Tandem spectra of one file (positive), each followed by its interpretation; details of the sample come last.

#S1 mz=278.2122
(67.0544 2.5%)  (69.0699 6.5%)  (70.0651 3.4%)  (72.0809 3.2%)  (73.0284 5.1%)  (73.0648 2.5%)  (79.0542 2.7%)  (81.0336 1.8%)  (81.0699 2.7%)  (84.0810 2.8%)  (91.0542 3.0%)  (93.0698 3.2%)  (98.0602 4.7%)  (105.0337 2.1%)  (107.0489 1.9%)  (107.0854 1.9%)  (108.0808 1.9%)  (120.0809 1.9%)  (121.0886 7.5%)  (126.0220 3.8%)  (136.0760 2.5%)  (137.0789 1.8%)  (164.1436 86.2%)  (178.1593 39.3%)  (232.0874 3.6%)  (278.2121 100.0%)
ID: Ion formula C17H28NO2+; adduct and structure open. Retention 406 s.
Peak formulas, by exact mass: 69.0699 C5H9+; 73.0284 C3H5O2+; 98.0602 C5H8NO+; 164.1436 C11H18N+; 178.1593 C12H20N+; 278.2121 C17H28NO2+ precursor

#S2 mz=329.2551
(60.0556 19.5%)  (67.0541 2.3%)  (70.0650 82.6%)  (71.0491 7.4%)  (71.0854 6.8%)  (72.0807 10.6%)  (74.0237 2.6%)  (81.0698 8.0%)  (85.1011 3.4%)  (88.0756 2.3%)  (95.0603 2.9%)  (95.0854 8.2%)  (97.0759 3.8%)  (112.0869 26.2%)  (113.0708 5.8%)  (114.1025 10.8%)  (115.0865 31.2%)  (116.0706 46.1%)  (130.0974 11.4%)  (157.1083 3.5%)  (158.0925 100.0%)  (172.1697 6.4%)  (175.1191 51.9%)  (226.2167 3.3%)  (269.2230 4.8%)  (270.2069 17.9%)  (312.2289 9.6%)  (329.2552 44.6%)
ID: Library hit: C10:0 N-Acyl Arginine; C16H32N4O3; [M+H]+; N(C(=O)CCCCCCCCC)C(CCCN=C(N)N)C(=O)O. Retention 409 s.
Peak formulas, by exact mass: 67.0541 C5H7+; 70.0650 C4H8N+; 71.0491 C4H7O+; 71.0854 C5H11+ (piece *CCCCC); 72.0807 C4H10N+; 74.0237 C2H4NO2+; 81.0698 C6H9+; 85.1011 C6H13+ (piece *CCCCCC); 88.0756 C4H10NO+; 95.0603 C5H7N2+; 95.0854 C7H11+; 97.0759 C5H9N2+; 112.0869 C5H10N3+; 113.0708 C5H9N2O+; 114.1025 C5H12N3+; 115.0865 C5H11N2O+; 116.0706 C5H10NO2+; 130.0974 C5H12N3O+; 157.1083 C6H13N4O+; 158.0925 C6H12N3O2+ (piece *C(CCCN=C(N)N)C(=O)O); 172.1697 C10H22NO+ (piece *NC(=O)CCCCCCCCC); 175.1191 C6H15N4O2+ (piece *NC(CCCN=C(N)N)C(=O)O); 226.2167 C14H28NO+; 269.2230 C15H29N2O2+ loss of CH4N2O; 270.2069 C15H28NO3+ (piece *CCCC(NC(=O)CCCCCCCCC)C(=O)O); 312.2289 C16H30N3O3+ loss of NH3; 329.2552 C16H33N4O3+ precursor

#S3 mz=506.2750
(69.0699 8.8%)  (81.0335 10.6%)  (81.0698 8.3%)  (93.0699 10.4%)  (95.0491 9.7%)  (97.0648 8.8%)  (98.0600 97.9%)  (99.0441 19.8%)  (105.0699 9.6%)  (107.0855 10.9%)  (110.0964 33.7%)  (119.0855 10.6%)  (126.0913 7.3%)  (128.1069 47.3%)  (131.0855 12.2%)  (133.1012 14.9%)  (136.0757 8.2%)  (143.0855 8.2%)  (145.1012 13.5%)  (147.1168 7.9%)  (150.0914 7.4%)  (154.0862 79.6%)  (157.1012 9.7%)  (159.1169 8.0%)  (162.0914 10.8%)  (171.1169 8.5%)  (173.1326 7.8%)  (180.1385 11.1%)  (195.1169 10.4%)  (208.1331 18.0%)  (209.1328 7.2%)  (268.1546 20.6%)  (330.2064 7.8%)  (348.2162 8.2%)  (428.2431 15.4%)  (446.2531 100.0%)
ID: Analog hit: a known compound | CC(=O)OC(C)C=CC(=O)NC1CC(C)C(CC=C(C)C=CC2OC(C)(O)CC3(CO3)C2O)OC1C | [M+H-H2O]+ | delta +15.9949 | +O. That gives C27H40NO8+. The link is tentative. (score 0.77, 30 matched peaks). Retention 410 s.
Peak formulas, by exact mass: 69.0699 C5H9+; 81.0335 C5H5O+; 81.0698 C6H9+; 93.0699 C7H9+; 95.0491 C6H7O+; 97.0648 C6H9O+; 98.0600 C5H8NO+; 99.0441 C5H7O2+; 105.0699 C8H9+; 107.0855 C8H11+; 110.0964 C7H12N+; 119.0855 C9H11+; 126.0913 C7H12NO+; 128.1069 C7H14NO+; 131.0855 C10H11+; 133.1012 C10H13+; 143.0855 C11H11+; 145.1012 C11H13+; 154.0862 C8H12NO2+; 157.1012 C12H13+; 162.0914 C10H12NO+; 180.1385 C11H18NO+; 195.1169 C15H15+; 208.1331 C12H18NO2+; 268.1546 C14H22NO4+; 330.2064 C20H28NO3+; 348.2162 C20H30NO4+; 428.2431 C25H34NO5+ loss of C2H6O3; 446.2531 C25H36NO6+ loss of C2H4O2

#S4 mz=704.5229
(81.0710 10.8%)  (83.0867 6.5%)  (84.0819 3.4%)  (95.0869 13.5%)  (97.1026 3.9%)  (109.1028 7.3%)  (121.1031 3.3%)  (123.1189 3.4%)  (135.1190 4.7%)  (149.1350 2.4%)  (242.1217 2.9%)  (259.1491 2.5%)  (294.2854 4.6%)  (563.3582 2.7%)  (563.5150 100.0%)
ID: Ion formula C38H75NO8P+; adduct and structure open. Class: Glycerophospholipids. Retention 454 s.
Peak formulas, by exact mass: 563.5150 C33H72O4P+

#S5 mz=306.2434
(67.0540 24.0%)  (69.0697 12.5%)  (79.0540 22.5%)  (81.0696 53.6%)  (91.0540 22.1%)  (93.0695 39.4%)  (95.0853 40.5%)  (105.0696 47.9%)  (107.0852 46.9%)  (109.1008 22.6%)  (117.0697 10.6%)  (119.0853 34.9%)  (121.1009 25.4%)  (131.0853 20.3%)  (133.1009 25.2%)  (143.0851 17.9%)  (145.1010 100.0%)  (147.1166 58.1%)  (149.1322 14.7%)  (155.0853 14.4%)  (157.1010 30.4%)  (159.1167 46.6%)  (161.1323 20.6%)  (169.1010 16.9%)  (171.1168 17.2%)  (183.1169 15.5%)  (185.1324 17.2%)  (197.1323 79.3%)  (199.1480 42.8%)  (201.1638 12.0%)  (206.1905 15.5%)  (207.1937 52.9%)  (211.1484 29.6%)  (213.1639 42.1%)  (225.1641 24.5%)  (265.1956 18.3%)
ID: Ion formula C19H32NO2+; adduct and structure open. Class: Steroids and steroid derivatives. Retention 464 s.
Possible structures (probability): 27% Dehydroepiandrosterone, CC12CCC3C(CC=C4CC(O)CCC43C)C1CCC2=O as [M+NH4]+; 17% CC12CCC(=O)CC1CCC1C2CCC2(C)C(N)C(O)CC12 as [M+H]+; 10% Amafolone, CC12CCC3C(CCC4CC(N)C(O)CC43C)C1CCC2=O as [M+H]+; 8% CC12CCC3C(CCC4CC(O)CCC43C)C1CC(N)C2=O as [M+H]+; 7% CC12CCC(O)CC1CCC1C2CCC2(C)C(N=O)CCC12 as [M+H]+; 31% other
Peak formulas, by exact mass: 67.0540 C5H7+; 69.0697 C5H9+; 79.0540 C6H7+; 81.0696 C6H9+; 91.0540 C7H7+; 93.0695 C7H9+; 95.0853 C7H11+; 105.0696 C8H9+; 107.0852 C8H11+; 109.1008 C8H13+; 117.0697 C9H9+; 119.0853 C9H11+; 121.1009 C9H13+; 131.0853 C10H11+; 133.1009 C10H13+; 143.0851 C11H11+; 145.1010 C11H13+; 147.1166 C11H15+; 149.1322 C11H17+; 155.0853 C12H11+; 157.1010 C12H13+; 159.1167 C12H15+; 161.1323 C12H17+; 201.1638 C15H21+; 206.1905 C14H24N+; 211.1484 C16H19+ loss of C3H13NO2; 213.1639 C16H21+ loss of C3H11NO2; 225.1641 C17H21+ loss of C2H11NO2

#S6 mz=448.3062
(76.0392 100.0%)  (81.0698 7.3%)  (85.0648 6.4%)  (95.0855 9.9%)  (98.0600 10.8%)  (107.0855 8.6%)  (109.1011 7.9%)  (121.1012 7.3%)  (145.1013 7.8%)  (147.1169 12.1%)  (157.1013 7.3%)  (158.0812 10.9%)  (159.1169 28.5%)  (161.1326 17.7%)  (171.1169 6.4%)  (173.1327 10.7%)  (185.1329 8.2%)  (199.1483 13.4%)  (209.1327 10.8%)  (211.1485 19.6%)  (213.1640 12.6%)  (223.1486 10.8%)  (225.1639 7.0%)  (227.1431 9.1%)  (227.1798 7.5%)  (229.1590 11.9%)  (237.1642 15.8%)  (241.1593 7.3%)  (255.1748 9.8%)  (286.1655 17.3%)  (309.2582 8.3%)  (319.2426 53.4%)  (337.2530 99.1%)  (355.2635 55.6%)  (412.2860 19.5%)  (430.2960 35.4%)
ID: [M+H-H2O]+ of C26H43NO6: glycocholic acid, CC(CCC(=O)NCC(=O)O)C1CCC2C3C(O)CC4CC(O)CCC4(C)C3CC(O)C12C, or an isomer much like it. Class: Steroids and steroid derivatives. Retention 475 s.
Possible structures for C26H43NO6 [M+H-H2O]+ (probability): 33% glycocholic acid, CC(CCC(=O)NCC(=O)O)C1CCC2C3C(O)CC4CC(O)CCC4(C)C3CC(O)C12C; 5% CC(CCC(=O)NCC(=O)O)C1CCC2C3(O)CCC4CC(O)CCC4(C)C3CC(O)C12C; 62% other
Peak formulas, by exact mass: 76.0392 C2H6NO2+; 81.0698 C6H9+; 85.0648 C5H9O+; 95.0855 C7H11+; 98.0600 C5H8NO+; 107.0855 C8H11+; 109.1011 C8H13+; 121.1012 C9H13+; 145.1013 C11H13+; 147.1169 C11H15+; 157.1013 C12H13+; 158.0812 C7H12NO3+; 159.1169 C12H15+; 161.1326 C12H17+; 171.1169 C13H15+; 173.1327 C13H17+; 185.1329 C14H17+; 199.1483 C15H19+; 209.1327 C16H17+; 211.1485 C16H19+; 213.1640 C16H21+; 223.1486 C17H19+; 225.1639 C17H21+; 227.1431 C16H19O+; 227.1798 C17H23+; 229.1590 C16H21O+; 237.1642 C18H21+; 241.1593 C17H21O+; 255.1748 C18H23O+; 286.1655 C14H24NO5+; 309.2582 C23H33+; 319.2426 C24H31+; 337.2530 C24H33O+; 355.2635 C24H35O2+ loss of C2H7NO3; 412.2860 C26H38NO3+ loss of 2 H2O; 430.2960 C26H40NO4+ loss of H2O

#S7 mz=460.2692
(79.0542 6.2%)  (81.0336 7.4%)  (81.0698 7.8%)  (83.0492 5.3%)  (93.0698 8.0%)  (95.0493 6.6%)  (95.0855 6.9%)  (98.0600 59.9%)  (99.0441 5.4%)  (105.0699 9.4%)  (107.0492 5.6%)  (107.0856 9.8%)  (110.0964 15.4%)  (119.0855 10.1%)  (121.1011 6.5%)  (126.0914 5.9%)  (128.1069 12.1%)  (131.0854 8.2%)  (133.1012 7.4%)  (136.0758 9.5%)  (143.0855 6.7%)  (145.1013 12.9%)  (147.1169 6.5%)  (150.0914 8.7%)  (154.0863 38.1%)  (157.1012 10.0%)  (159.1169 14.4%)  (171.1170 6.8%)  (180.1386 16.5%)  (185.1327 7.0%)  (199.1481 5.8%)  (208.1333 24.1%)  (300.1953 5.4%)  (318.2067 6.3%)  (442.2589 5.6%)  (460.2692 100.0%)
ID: Ion formula C26H38NO6+; adduct and structure open. Retention 503 s.
Peak formulas, by exact mass: 79.0542 C6H7+; 81.0336 C5H5O+; 81.0698 C6H9+; 83.0492 C5H7O+; 93.0698 C7H9+; 95.0493 C6H7O+; 95.0855 C7H11+; 98.0600 C5H8NO+; 99.0441 C5H7O2+; 105.0699 C8H9+; 107.0492 C7H7O+; 107.0856 C8H11+; 110.0964 C7H12N+; 119.0855 C9H11+; 121.1011 C9H13+; 126.0914 C7H12NO+; 128.1069 C7H14NO+; 131.0854 C10H11+; 133.1012 C10H13+; 136.0758 C8H10NO+; 143.0855 C11H11+; 145.1013 C11H13+; 147.1169 C11H15+; 150.0914 C9H12NO+; 154.0863 C8H12NO2+; 157.1012 C12H13+; 159.1169 C12H15+; 171.1170 C13H15+; 180.1386 C11H18NO+; 185.1327 C14H17+; 199.1481 C15H19+; 208.1333 C12H18NO2+; 300.1953 C19H26NO2+; 318.2067 C19H28NO3+; 442.2589 C26H36NO5+ loss of H2O; 460.2692 C26H38NO6+ precursor

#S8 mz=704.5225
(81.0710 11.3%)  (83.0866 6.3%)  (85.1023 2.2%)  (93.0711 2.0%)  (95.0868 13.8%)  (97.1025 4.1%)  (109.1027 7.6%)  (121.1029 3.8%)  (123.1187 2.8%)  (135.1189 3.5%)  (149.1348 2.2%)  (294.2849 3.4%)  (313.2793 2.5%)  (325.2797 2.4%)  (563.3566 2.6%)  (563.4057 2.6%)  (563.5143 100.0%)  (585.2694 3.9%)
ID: Ion formula C38H75NO8P+; adduct and structure open. Class: Glycerophospholipids. Retention 519 s.
Peak formulas, by exact mass: 563.5143 C33H72O4P+

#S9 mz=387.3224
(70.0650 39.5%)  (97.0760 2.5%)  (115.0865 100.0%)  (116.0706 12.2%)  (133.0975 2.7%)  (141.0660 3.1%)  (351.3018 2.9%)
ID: Formula C21H42N2O4, ion [M+H]+. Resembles 3-hydroxyhexadecanoyl ornithine (CCCCCCCCCCCCCC(O)CC(=O)NC(CCCN)C(=O)O) but not peak for peak; possibly an isomer. Chain, branch and double-bond positions are not determined. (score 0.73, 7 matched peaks). Retention 538 s.
Peak formulas, by exact mass: 70.0650 C4H8N+; 115.0865 C5H11N2O+; 116.0706 C5H10NO2+; 133.0975 C5H13N2O2+; 351.3018 C21H39N2O2+ loss of 2 H2O

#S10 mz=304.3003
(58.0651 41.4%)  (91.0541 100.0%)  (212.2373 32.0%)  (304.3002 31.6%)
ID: [M]+ of C21H38N: Benzododecinium, CCCCCCCCCCCC[N+](C)(C)Cc1ccccc1, or an isomer much like it. Class: Benzene and substituted derivatives. Retention 561 s.
Possible structures for C21H38N [M]+ (probability): 97% Benzododecinium, CCCCCCCCCCCC[N+](C)(C)Cc1ccccc1; 3% other
Peak formulas, by exact mass: 58.0651 C3H8N+; 91.0541 C7H7+; 212.2373 C14H30N+ loss of C7H8; 304.3002 C21H38N+ precursor

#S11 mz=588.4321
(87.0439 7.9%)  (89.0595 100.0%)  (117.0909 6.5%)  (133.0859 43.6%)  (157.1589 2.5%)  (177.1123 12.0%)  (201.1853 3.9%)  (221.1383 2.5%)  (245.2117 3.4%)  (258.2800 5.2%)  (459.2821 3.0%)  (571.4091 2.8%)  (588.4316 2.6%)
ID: Ion C28H62NO11+, likely [M+NH4]+ of C28H58O11; structure open. Class: Organooxygen compounds. Retention 561 s.
Possible structures for C28H58O11 [M+NH4]+ (probability): 35% CCCCCCCCOCCOCCOCCOCCOCCOCCOCCOCCOCCOCCO; 7% CCCCC(CC)COCCOCCOCCOCCOCCOCCOCCOCCOCCOCCO; 58% other
Peak formulas, by exact mass: 87.0439 C4H7O2+; 89.0595 C4H9O2+; 117.0909 C6H13O2+; 133.0859 C6H13O3+; 177.1123 C8H17O4+; 258.2800 C16H36NO+; 588.4316 C28H62NO11+ precursor

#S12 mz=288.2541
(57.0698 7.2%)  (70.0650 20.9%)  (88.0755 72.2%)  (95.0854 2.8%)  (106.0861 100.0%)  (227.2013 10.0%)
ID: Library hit: Lauryl diethanolamide; C16H33NO3; [M+H]+; C(CCC)CCCCCCCC(=O)N(CCO)CCO. Chain, branch and double-bond positions are not determined. Retention 565 s.
Peak formulas, by exact mass: 57.0698 C4H9+; 70.0650 C4H8N+; 88.0755 C4H10NO+; 95.0854 C7H11+; 106.0861 C4H12NO2+; 227.2013 C14H27O2+ loss of C2H7NO

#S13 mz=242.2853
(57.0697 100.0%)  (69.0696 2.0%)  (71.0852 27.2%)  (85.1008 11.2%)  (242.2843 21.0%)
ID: Ion formula C16H36N+; adduct and structure open. Class: Organonitrogen compounds. Retention 579 s.
Peak formulas, by exact mass: 57.0697 C4H9+; 71.0852 C5H11+; 85.1008 C6H13+; 242.2843 C16H36N+ precursor

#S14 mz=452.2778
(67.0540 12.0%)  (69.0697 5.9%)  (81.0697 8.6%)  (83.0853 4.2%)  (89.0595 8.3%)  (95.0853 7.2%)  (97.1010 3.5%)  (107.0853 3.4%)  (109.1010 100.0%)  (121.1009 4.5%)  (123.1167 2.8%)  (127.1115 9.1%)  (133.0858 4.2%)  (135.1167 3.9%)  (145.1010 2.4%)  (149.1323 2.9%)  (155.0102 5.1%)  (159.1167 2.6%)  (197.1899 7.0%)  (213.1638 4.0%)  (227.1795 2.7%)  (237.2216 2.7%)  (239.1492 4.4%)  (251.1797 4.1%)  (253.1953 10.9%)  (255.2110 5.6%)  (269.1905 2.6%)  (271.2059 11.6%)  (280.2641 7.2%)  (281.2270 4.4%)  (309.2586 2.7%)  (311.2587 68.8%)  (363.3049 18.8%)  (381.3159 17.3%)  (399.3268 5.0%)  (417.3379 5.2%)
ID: LPE 16:1, C21H42NO7P, [M+H]+; lysophosphatidylethanolamine by its class-specific fragments. The chain is known only by its carbons and double bonds. Retention 582 s.
Peak formulas, by exact mass: 67.0540 C5H7+; 69.0697 C5H9+; 81.0697 C6H9+; 83.0853 C6H11+; 89.0595 C4H9O2+; 95.0853 C7H11+; 109.1010 C8H13+; 121.1009 C9H13+; 127.1115 C8H15O+; 133.0858 C6H13O3+; 155.0102 C3H8O5P+; 197.1899 C13H25O+; 213.1638 C16H21+; 253.1953 C19H25+; 255.2110 C19H27+; 271.2059 C19H27O+; 280.2641 C18H34NO+; 311.2587 C19H35O3+

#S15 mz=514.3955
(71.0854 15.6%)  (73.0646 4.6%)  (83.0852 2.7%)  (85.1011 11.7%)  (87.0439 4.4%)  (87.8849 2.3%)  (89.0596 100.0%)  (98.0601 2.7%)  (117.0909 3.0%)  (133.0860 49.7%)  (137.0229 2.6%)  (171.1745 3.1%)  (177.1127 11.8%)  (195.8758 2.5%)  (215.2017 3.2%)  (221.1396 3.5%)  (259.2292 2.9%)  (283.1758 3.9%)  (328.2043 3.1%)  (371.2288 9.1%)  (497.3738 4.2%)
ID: Ion C25H56NO9+, likely [M+NH4]+ of C25H52O9; structure open. Retention 591 s.
Possible structures for C25H52O9 [M+NH4]+ (probability): 46% CCCCCCCCCOCCOCCOCCOCCOCCOCCOCCOCCO; 3% CC(C)CCCCCCOCCOCCOCCOCCOCCOCCOCCOCCO (in silico); 51% other
Peak formulas, by exact mass: 71.0854 C5H11+; 73.0646 C4H9O+; 85.1011 C6H13+; 87.0439 C4H7O2+; 89.0596 C4H9O2+; 133.0860 C6H13O3+; 177.1127 C8H17O4+; 371.2288 C16H35O9+

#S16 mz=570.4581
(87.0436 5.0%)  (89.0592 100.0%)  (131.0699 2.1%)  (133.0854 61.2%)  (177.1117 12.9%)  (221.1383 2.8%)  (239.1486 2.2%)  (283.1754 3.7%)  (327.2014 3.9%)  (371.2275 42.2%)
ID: Ion C29H64NO9+, likely [M+NH4]+ of C29H60O9; structure open. Class: Organooxygen compounds. Retention 596 s.
Possible structures for C29H60O9 [M+NH4]+ (probability): 26% CCCCCCCCCCCC(C)OCCOCCOCCOCCOCCOCCOCCOCCO; 14% CCCCCCCCCCCCCOCCOCCOCCOCCOCCOCCOCCOCCO; 4% CCCCCCCCCCC(CC)OCCOCCOCCOCCOCCOCCOCCOCCO (in silico); 3% CCCCCCC(CCCCCC)OCCOCCOCCOCCOCCOCCOCCOCCO (in silico); 53% other
Peak formulas, by exact mass: 87.0436 C4H7O2+; 89.0592 C4H9O2+; 133.0854 C6H13O3+; 177.1117 C8H17O4+; 371.2275 C16H35O9+

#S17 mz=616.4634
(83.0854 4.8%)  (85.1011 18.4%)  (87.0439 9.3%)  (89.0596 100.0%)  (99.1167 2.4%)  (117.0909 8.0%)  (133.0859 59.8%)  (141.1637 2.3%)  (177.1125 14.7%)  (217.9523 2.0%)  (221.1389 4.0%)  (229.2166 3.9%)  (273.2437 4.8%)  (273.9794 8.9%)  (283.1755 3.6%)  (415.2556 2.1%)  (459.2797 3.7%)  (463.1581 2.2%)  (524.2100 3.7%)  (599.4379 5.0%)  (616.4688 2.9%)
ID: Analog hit: Polidocanol | CCCCCCCCCCCCOCCOCCOCCOCCOCCOCCOCCOCCOCCO | [M+NH4]+ | delta +15.9949 | +O. So [M+NH4]+ of C30H62O11. Reads as an extra oxygen (hydroxylated or oxidized form). The formula is firmer than the structure. Retention 598 s.
Peak formulas, by exact mass: 83.0854 C6H11+; 85.1011 C6H13+; 87.0439 C4H7O2+; 89.0596 C4H9O2+; 99.1167 C7H15+; 117.0909 C6H13O2+; 133.0859 C6H13O3+; 177.1125 C8H17O4+; 221.1389 C10H21O5+; 229.2166 C14H29O2+; 283.1755 C12H27O7+; 415.2556 C18H39O10+; 599.4379 C30H63O11+ loss of NH3; 616.4688 C30H66NO11+ precursor

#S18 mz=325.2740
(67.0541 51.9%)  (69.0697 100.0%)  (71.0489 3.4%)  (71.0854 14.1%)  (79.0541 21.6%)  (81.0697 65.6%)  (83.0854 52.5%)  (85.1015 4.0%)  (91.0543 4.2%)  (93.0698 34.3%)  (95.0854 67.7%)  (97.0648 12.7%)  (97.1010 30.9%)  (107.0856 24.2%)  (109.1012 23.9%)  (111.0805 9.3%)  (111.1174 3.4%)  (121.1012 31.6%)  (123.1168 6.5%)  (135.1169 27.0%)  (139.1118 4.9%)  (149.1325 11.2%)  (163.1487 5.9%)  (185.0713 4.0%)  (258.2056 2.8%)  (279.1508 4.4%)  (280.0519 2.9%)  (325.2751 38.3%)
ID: Ion formula C20H37O3+; adduct and structure open. Retention 599 s.
Peak formulas, by exact mass: 67.0541 C5H7+; 69.0697 C5H9+; 71.0854 C5H11+; 79.0541 C6H7+; 81.0697 C6H9+; 83.0854 C6H11+; 91.0543 C7H7+; 93.0698 C7H9+; 95.0854 C7H11+; 97.0648 C6H9O+; 97.1010 C7H13+; 107.0856 C8H11+; 109.1012 C8H13+; 111.0805 C7H11O+; 121.1012 C9H13+; 123.1168 C9H15+; 135.1169 C10H15+; 139.1118 C9H15O+; 149.1325 C11H17+; 163.1487 C12H19+; 325.2751 C20H37O3+ precursor

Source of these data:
Species: Burkholderia
Mass spectrometer: Orbitrap ID-X
Method: Orbitrap ID-X LC-MS/MS
Medium: 2S4G
Extract: butanol
Dataset: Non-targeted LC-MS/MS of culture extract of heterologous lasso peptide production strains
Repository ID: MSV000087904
